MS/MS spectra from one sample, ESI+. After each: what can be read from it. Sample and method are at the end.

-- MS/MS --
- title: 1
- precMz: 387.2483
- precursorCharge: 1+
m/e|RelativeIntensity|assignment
145.098|0.148|C11H13+
155.084|0.271|C12H11+
157.098|0.190|
161.092|0.133|
169.098|0.224|C13H13+
171.113|0.214|
173.091|0.399|
183.114|0.399|C14H15+
184.116|0.116|
195.114|0.186|C15H15+ (loss of C9H20O4)
197.129|0.221|C15H17+ (loss of C9H18O4)
209.128|0.167|C16H17+ (loss of C8H18O4)
210.136|0.340|
211.140|0.214|
213.124|0.131|C15H17O+ (loss of C9H18O3)
227.142|0.138|C16H19O+ (loss of C8H16O3)
293.183|0.135|
311.197|0.700|C21H27O2+ (loss of C3H8O2)
333.218|0.128|C24H29O+ (loss of 3 H2O)
351.228|0.293|C24H31O2+ (loss of 2 H2O)
369.237|1.000|C24H33O3+ (loss of H2O)
370.242|0.212|
ID: Ion formula C24H35O4+; adduct and structure open. tR 5.4 min.
Structure candidates, most likely first: 12alpha-hydroxy-3-oxochola-4,6-dien-24-oate, CC(CCC(=O)O)C1CCC2C3C=CC4=CC(=O)CCC4(C)C3CC(O)C12C as [M+H]+: 30%; 7alpha,12alpha-dihydroxy-3-oxochol-4-en-24-oate, CC(CCC(=O)O)C1CCC2C3C(O)CC4=CC(=O)CCC4(C)C3CC(O)C12C as [M+H-H2O]+: 5%; not listed: 65%

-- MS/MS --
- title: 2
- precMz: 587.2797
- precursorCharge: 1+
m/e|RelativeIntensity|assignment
180.098|0.061|
297.121|0.066|C17H17N2O3+
303.166|0.067|
331.165|0.048|
343.159|0.115|
344.168|0.058|
346.187|0.080|C22H24N3O+
360.203|0.086|C23H26N3O+
390.175|0.072|
391.176|0.056|
403.185|0.063|
404.195|0.115|
419.213|0.207|
420.222|0.046|
448.187|0.062|C30H26NO3+ (loss of C3H13N3O3)
449.178|0.044|C24H25N4O5+ (loss of C9H14O)
462.197|0.905|C26H28N3O5+ (loss of C7H11NO)
463.203|1.000|C28H31O6+ (loss of C5H8N4)
464.209|0.495|
465.213|0.128|
585.365|0.047|
587.280|0.246|C33H39N4O6+ precursor
ID: Likely formula C33H38N4O6 ([M+H]+, ion C33H39N4O6+). Likely class: Tetrapyrroles and derivatives. tR 4.7 min.
Structure candidates for C33H38N4O6 [M+H]+, most likely first: C=CC1=C(C)C(Cc2[nH]c(C=c3[nH]c(=CC4=NC(=O)C(C)C4=CC)c(C)c3CCC(=O)O)c(CCC(=O)O)c2C)NC1=O: 30%; not listed: 70%

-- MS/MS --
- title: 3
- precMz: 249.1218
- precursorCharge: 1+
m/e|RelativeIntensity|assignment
130.063|0.107|C9H8N+ (loss of C4H9NO3)
132.077|0.100|
143.071|0.127|
144.079|1.000|C10H10N+ (loss of C3H7NO3)
154.065|0.119|C11H8N+ (loss of C2H9NO3)
155.069|0.100|C8H11O3+ (loss of C5H6N2)
156.079|0.110|C11H10N+ (loss of C2H7NO3)
157.087|0.171|
158.093|0.411|
159.102|0.097|
160.074|0.132|C10H10NO+ (loss of C3H7NO2)
167.070|0.153|C9H11O3+ (loss of C4H6N2)
168.079|0.803|C12H10N+ (loss of CH7NO3)
169.085|0.211|
170.098|0.081|
172.075|0.672|C11H10NO+ (loss of C2H7NO2)
174.089|0.082|C11H12NO+ (loss of C2H5NO2)
175.118|0.109|
186.091|0.119|C12H12NO+ (loss of CH5NO2)
196.072|0.286|C13H10NO+ (loss of 2 H2O + NH3)
214.082|0.164|C13H12NO2+ (loss of H2O + NH3)
232.094|0.113|C13H14NO3+ (loss of NH3)
ID: Likely formula C13H16N2O3 ([M+H]+, ion C13H17N2O3+). tR 1.2 min.
Structure candidates for C13H16N2O3 [M+H]+, most likely first: 2-amino-3-[2-(2-hydroxyethyl)-1H-indol-3-yl]propanoic acid, NC(Cc1c(CCO)[nH]c2ccccc12)C(=O)O: 26%; NC(CC12COCC1Nc1ccccc12)C(=O)O: 6%; NC(CC12CCOC1Nc1ccccc12)C(=O)O: 4%; NC(CC12OCCC1Nc1ccccc12)C(=O)O: 4%; not listed: 60%

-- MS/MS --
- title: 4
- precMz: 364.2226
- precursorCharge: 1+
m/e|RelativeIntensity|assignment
70.065|0.038|
72.081|0.738|C4H10N+
84.081|0.045|C5H10N+
86.095|0.065|C5H12N+
104.051|0.112|
110.069|0.169|C5H8N3+
120.079|0.414|C8H10N+
121.084|0.043|
129.101|0.054|C6H13N2O+
133.099|0.041|C10H13+
136.076|0.060|C8H10NO+
158.098|0.276|
159.098|0.043|
161.095|0.043|C11H13O+
166.085|0.323|C9H12NO2+ (loss of C10H18N2O2)
167.087|0.040|
171.148|1.000|C9H19N2O+ (loss of C10H11NO3)
172.151|0.069|
199.144|0.130|C15H19+ (loss of C4H11N3O4)
203.121|0.289|
229.089|0.089|
265.154|0.113|C14H21N2O3+ (loss of C5H9NO)
ID: Likely formula C19H29N3O4 ([M+H]+, ion C19H30N3O4+). tR 3.1 min.
Structure candidates for C19H29N3O4 [M+H]+, most likely first: Val-Val-Phe, CC(C)C(N)C(=O)NC(C(=O)NC(Cc1ccccc1)C(=O)O)C(C)C: 29%; not listed: 71%

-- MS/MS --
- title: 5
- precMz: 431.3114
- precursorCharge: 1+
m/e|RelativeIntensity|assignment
109.099|0.116|C8H13+
131.083|0.148|C10H11+
145.098|0.214|
155.083|0.230|C12H11+
157.098|0.135|
159.113|0.105|
169.097|0.088|
171.115|0.184|C13H15+
173.094|0.276|C12H13O+
183.113|0.242|
185.132|0.099|C14H17+
195.112|0.104|
197.128|0.119|
209.127|0.132|
210.133|0.166|
211.143|0.259|
355.259|0.194|C24H35O2+ (loss of C3H8O2)
363.144|0.253|
381.153|0.095|
395.288|0.167|C27H39O2+ (loss of 2 H2O)
413.300|1.000|C27H41O3+ (loss of H2O)
414.303|0.328|
ID: Ion formula C27H43O4+; adduct and structure open. tR 5.5 min.

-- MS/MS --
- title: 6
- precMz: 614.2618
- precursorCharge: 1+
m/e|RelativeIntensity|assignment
136.073|0.079|
148.001|0.160|
208.063|0.083|C7H14NO4S+
227.141|0.067|C16H19O+
319.237|0.052|C24H31+
337.249|0.313|C24H33O+
338.253|0.078|
395.251|0.153|
462.263|1.000|
463.266|0.306|
464.262|0.086|
480.273|0.157|
481.236|0.068|C25H37O9+ (loss of CH11NO2S2)
481.278|0.045|
484.246|0.195|
498.281|0.054|
500.208|0.136|
502.255|0.181|
518.219|0.078|C24H40NO7S2+ (loss of C2H8O4)
520.265|0.228|
536.231|0.415|C24H42NO8S2+ (loss of C2H6O3)
537.233|0.095|
ID: Ion formula C26H48NO11S2+; adduct and structure open. Another ion of the same compound would help confirm this. tR 3.8 min.

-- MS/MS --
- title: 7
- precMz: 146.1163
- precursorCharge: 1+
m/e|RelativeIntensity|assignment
84.044|1.000|C4H6NO+ (loss of C3H10O)
84.080|0.135|C5H10N+ (loss of C2H6O2)
85.046|0.063|
87.044|0.132|C4H7O2+ (loss of C3H9N)
102.054|0.041|C4H8NO2+ (loss of C3H8)
130.049|0.067|
146.118|0.054|C7H16NO2+ precursor
ID: Ion formula C7H16NO2+; adduct and structure open. tR 0.3 min.

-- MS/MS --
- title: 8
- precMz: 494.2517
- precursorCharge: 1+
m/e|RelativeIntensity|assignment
126.019|0.465|C5H4NO3+
155.083|0.181|C12H11+
157.098|0.096|
173.092|0.122|
183.115|0.119|C14H15+
197.129|0.150|C15H17+
199.144|0.119|
208.060|0.177|
209.129|1.000|C16H17+
210.132|0.200|
211.143|0.082|
215.138|0.088|
227.140|0.204|C16H19O+
275.176|0.079|
293.185|0.114|
315.206|0.102|C24H27+ (loss of C2H13NO6S)
333.217|0.509|C24H29O+ (loss of C2H11NO5S)
334.220|0.148|
351.228|0.453|C24H31O2+ (loss of C2H9NO4S)
352.231|0.110|
476.241|0.314|C26H38NO5S+ (loss of H2O)
477.244|0.119|
ID: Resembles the [M+H-H2O]+ spectrum of taurohyocholic acid (CC(CCC(=O)NCCS(=O)(=O)O)C1CCC2C3C(O)C(O)C4CC(O)CCC4(C)C3CCC12C, m/z 498.2884); the precursor differs by -H4. (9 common, 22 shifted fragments) Ion formula C26H40NO6S+. The formula is firmer than the structure. tR 4.3 min.

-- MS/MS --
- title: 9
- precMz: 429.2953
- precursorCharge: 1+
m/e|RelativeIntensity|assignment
131.081|0.233|
145.100|0.135|C11H13+
155.081|0.242|
157.098|0.208|C12H13+
159.114|0.135|
161.092|0.177|
173.095|0.374|C12H13O+
183.113|0.241|
185.129|0.136|
197.127|0.134|
209.127|0.185|
210.137|0.503|
211.143|0.267|
267.170|0.151|C19H23O+ (loss of C8H18O3)
275.201|0.137|C18H27O2+ (loss of C9H14O2)
353.245|0.909|C24H33O2+ (loss of C3H8O2)
354.247|0.163|
365.281|0.159|C26H37O+ (loss of CH2O2 + H2O)
393.274|0.453|C27H37O2+ (loss of 2 H2O)
411.285|1.000|C27H39O3+ (loss of H2O)
412.288|0.326|
429.293|0.164|C27H41O4+ precursor
ID: Ion formula C27H41O4+; adduct and structure open. tR 6.3 min.

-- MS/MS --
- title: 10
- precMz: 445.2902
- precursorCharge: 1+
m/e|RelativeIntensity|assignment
131.082|0.116|
143.082|0.131|
145.099|0.206|C11H13+
155.083|0.280|C12H11+
157.098|0.118|
169.098|0.197|C13H13+
173.093|0.223|C12H13O+
183.114|0.156|C14H15+
195.112|0.129|
197.131|0.130|C15H17+
209.129|0.192|C16H17+
210.136|0.200|
211.143|0.245|
251.171|0.116|
351.227|0.133|C24H31O2+ (loss of C3H10O3)
369.236|0.317|C24H33O3+ (loss of C3H8O2)
370.242|0.172|
409.267|0.125|C27H37O3+ (loss of 2 H2O)
410.275|0.132|
427.279|1.000|C27H39O4+ (loss of H2O)
428.283|0.252|
443.237|0.159|
ID: Ion formula C27H41O5+; adduct and structure open. tR 5.4 min.

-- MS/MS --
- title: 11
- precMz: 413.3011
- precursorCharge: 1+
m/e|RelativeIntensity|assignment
107.083|0.128|C8H11+
109.099|0.107|C8H13+
119.081|0.098|
121.099|0.136|C9H13+
133.097|0.096|
135.114|0.258|
145.097|0.103|
149.094|0.164|C10H13O+
149.130|0.106|C11H17+
159.113|0.094|
161.094|0.325|C11H13O+
161.127|0.096|
163.109|0.156|C11H15O+
173.093|0.170|C12H13O+
175.108|0.240|
269.186|0.105|C19H25O+ (loss of C8H16O2)
277.213|0.517|C18H29O2+ (loss of C9H12O)
278.216|0.096|
367.296|0.379|C26H39O+ (loss of CH2O2)
395.291|0.146|C27H39O2+ (loss of H2O)
411.282|0.116|
413.302|1.000|C27H41O3+ precursor
ID: Likely formula C27H40O3 ([M+H]+, ion C27H41O3+). tR 7.5 min.
Structure candidates for C27H40O3 [M+H]+, most likely first: CC(CCCC(C)C1CCC2C3C=CC4=CC(=O)CCC4(C)C3CCC12C)C(=O)O (in silico): 15%; COC(=O)CCCCC(C)C1CCC2C3C=CC4=CC(=O)CCC4(C)C3CCC12C: 4%; not listed: 81%

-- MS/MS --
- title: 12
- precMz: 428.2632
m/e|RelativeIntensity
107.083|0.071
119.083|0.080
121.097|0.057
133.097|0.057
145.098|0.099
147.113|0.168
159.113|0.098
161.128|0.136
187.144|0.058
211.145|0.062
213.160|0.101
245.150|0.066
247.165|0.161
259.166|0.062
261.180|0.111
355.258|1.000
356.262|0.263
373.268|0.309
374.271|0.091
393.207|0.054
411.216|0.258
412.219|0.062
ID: No annotation. tR 5.2 min.

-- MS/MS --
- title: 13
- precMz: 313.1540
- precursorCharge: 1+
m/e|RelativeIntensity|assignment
84.081|0.083|C5H10N+
103.053|0.165|C8H7+
104.049|0.049|C7H6N+
110.071|0.086|
120.080|1.000|C8H10N+ (loss of C10H11NO3)
121.039|0.067|C6H5N2O+ (loss of C12H16O2)
121.083|0.069|
122.040|0.052|
129.100|0.053|C6H13N2O+ (loss of C12H8O2)
130.101|0.049|
139.048|0.298|C6H7N2O2+ (loss of C12H14O)
149.057|0.055|C9H9O2+ (loss of C9H12N2O)
157.062|0.055|C11H9O+ (loss of C7H12N2O2)
157.097|0.058|
157.131|0.055|
166.084|0.049|C9H12NO2+ (loss of C9H9NO)
175.118|0.069|
185.091|0.057|C8H13N2O3+ (loss of C10H8)
227.077|0.054|
251.044|0.079|
253.162|0.061|
311.156|0.077|
ID: [M+H]+ of C18H20N2O3: Phe-Phe, NC(Cc1ccccc1)C(=O)NC(Cc1ccccc1)C(=O)O, or an isomer much like it. tR 3.2 min.
Structure candidates for C18H20N2O3 [M+H]+, most likely first: Phe-Phe, NC(Cc1ccccc1)C(=O)NC(Cc1ccccc1)C(=O)O: 92%; not listed: 8%

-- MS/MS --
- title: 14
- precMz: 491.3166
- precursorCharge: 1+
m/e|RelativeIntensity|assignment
86.096|0.330|C5H12N+
120.078|1.000|
121.079|0.057|
159.090|0.106|C10H11N2+
166.085|0.099|C9H12NO2+
172.112|0.073|C12H14N+
180.101|0.112|C10H14NO2+
185.091|0.085|C8H13N2O3+
185.162|0.752|C10H21N2O+
199.171|0.054|
201.119|0.085|
213.156|0.422|C11H21N2O2+
217.132|0.163|C13H17N2O+
229.148|0.165|
233.159|0.188|C9H21N4O3+
245.135|0.062|
247.139|0.080|
279.165|0.384|
280.169|0.144|
295.121|0.057|
345.136|0.178|
346.139|0.066|
ID: Likely formula C26H42N4O5 ([M+H]+, ion C26H43N4O5+). tR 4.0 min.

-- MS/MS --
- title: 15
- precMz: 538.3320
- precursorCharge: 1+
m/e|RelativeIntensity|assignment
102.053|0.091|C4H8NO2+
130.046|0.153|
148.058|0.520|C5H10NO4+
159.114|0.055|C12H15+
187.143|0.056|
199.142|0.095|
209.130|0.180|C16H17+
213.161|0.107|C16H21+
227.139|0.088|C16H19O+
227.174|0.072|
229.154|0.077|
230.099|0.122|C10H16NO5+
295.202|0.097|C21H27O+
319.236|0.322|
320.241|0.078|
337.248|0.797|
338.253|0.239|
355.258|0.134|C24H35O2+ (loss of C5H13NO6)
484.301|1.000|C29H42NO5+ (loss of 3 H2O)
485.302|0.381|
486.311|0.058|
502.312|0.101|C29H44NO6+ (loss of 2 H2O)
ID: [M+H]+ of C29H47NO8: Glu-CA, CC(CCC(=O)NC(CCC(=O)O)C(=O)O)C1CCC2C3C(O)CC4CC(O)CCC4(C)C3CC(O)C12C, or an isomer much like it. tR 4.7 min.
Structure candidates for C29H47NO8 [M+H]+, most likely first: Glu-CA, CC(CCC(=O)NC(CCC(=O)O)C(=O)O)C1CCC2C3C(O)CC4CC(O)CCC4(C)C3CC(O)C12C: 36%; not listed: 64%

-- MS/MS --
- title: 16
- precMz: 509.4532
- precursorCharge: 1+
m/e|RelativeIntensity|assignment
81.069|0.109|C6H9+
83.085|0.127|C6H11+
95.084|0.122|C7H11+
97.100|0.169|C7H13+
109.099|0.104|C8H13+
111.114|0.103|C8H15+
121.099|0.210|C9H13+
123.114|0.132|
125.094|0.118|C8H13O+
135.115|0.339|C10H15+
137.130|0.143|C10H17+
139.109|0.144|C9H15O+
149.130|0.227|C11H17+
153.125|0.124|C10H17O+
163.146|0.168|C12H19+
181.157|0.091|C12H21O+
219.208|0.446|C16H27+
220.211|0.141|
237.218|1.000|C16H29O+
238.221|0.159|
255.229|0.142|C16H31O2+
473.431|0.107|C32H57O2+ (loss of 2 H2O)
ID: Ion formula C32H61O4+; adduct and structure open. tR 7.9 min.

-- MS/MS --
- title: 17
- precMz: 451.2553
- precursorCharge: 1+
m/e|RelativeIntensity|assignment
70.066|0.135|
86.096|0.436|C5H12N+
110.071|0.207|C5H8N3+
120.080|1.000|C8H10N+
129.101|0.177|C6H13N2O+
130.085|0.144|C6H12NO2+
136.075|0.276|C8H10NO+
142.121|0.183|C8H16NO+
145.095|0.501|C6H13N2O2+
147.111|0.163|C6H15N2O2+
159.091|0.209|C10H11N2+
166.085|0.637|C9H12NO2+
169.133|0.137|C9H17N2O+
173.091|0.307|C7H13N2O3+
173.126|0.579|C8H17N2O2+
187.143|0.493|C9H19N2O2+
197.127|0.439|C10H17N2O2+
201.121|0.294|C9H17N2O3+
215.137|0.174|C10H19N2O3+
237.123|0.262|
244.163|0.142|C11H22N3O3+
268.165|0.138|
ID: Likely formula C22H34N4O6 ([M+H]+, ion C22H35N4O6+). tR 3.1 min.
Structure candidates for C22H34N4O6 [M+H]+, most likely first: CC(C)CC(N)C(=O)NC(C(=O)NC(C)C(=O)NC(Cc1ccccc1)C(=O)O)C(C)O (in silico): 14%; CCC(C)C(N)C(=O)NC(C(=O)NC(C)C(=O)NC(Cc1ccccc1)C(=O)O)C(C)O (in silico): 7%; not listed: 79%

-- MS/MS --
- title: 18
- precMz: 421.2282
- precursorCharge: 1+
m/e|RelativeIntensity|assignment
120.964|0.036|
141.090|0.045|C8H13O2+
146.979|0.476|C2H5NaO4P+
149.010|0.031|
164.989|0.060|C2H7NaO5P+
203.038|0.083|
221.051|0.304|
222.057|0.041|
321.139|0.787|C12H27NaO6P+ (loss of C6H12O)
322.139|0.083|
337.196|0.051|
351.174|0.031|
369.188|0.040|
419.179|0.190|
421.228|1.000|C18H39NaO7P+ precursor
ID: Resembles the [M+Na]+ spectrum of a known compound (CCCCOCCOP(=O)(OCCOCCCC)OCCOCCC(C)O, m/z 437.2275); the precursor differs by -O. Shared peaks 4, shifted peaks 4. Ion C18H39NaO7P+, neutral C18H39O7P. The scaffold is a hypothesis. tR 6.8 min.

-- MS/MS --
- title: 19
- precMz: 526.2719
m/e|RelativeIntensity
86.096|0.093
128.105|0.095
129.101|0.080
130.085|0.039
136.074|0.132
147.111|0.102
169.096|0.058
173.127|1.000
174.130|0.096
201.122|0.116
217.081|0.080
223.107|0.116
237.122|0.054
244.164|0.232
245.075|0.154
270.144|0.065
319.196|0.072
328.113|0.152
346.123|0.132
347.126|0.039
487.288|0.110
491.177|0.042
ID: Unknown. tR 2.7 min.

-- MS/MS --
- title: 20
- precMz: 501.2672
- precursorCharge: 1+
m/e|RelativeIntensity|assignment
84.044|0.104|C4H6NO+
101.070|0.341|C4H9N2O+
115.086|0.194|C5H11N2O+
141.100|0.339|C7H13N2O+
169.097|0.315|C8H13N2O2+
183.111|0.283|C9H15N2O2+
186.123|0.099|C8H16N3O2+
198.122|0.276|C9H16N3O2+
200.137|0.183|C9H18N3O2+
226.117|1.000|C10H16N3O3+
227.117|0.136|C14H15N2O+
228.132|0.129|C10H18N3O3+
279.143|0.136|
297.154|0.554|
298.153|0.117|
315.163|0.137|C13H23N4O5+ (loss of C8H14N2O3)
325.187|0.244|
333.177|0.104|C18H25N2O4+ (loss of C3H12N4O4)
368.227|0.196|
396.221|0.226|C18H30N5O5+ (loss of C3H7NO3)
430.225|0.350|C18H32N5O7+ (loss of C3H5NO)
501.263|0.192|C21H37N6O8+ precursor
ID: Likely formula C21H36N6O8 ([M+H]+, ion C21H37N6O8+). Likely class: Polypeptides. tR 0.6 min.
Structure candidates for C21H36N6O8 [M+H]+, most likely first: CC(N)C(=O)N1CCCC1C(=O)NC(CCC(N)=O)C(=O)NC(C(=O)NC(CO)C(=O)O)C(C)C (in silico): 20%; not listed: 80%

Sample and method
Organism or sample type: Mus musculus
Instrument: impact
Method: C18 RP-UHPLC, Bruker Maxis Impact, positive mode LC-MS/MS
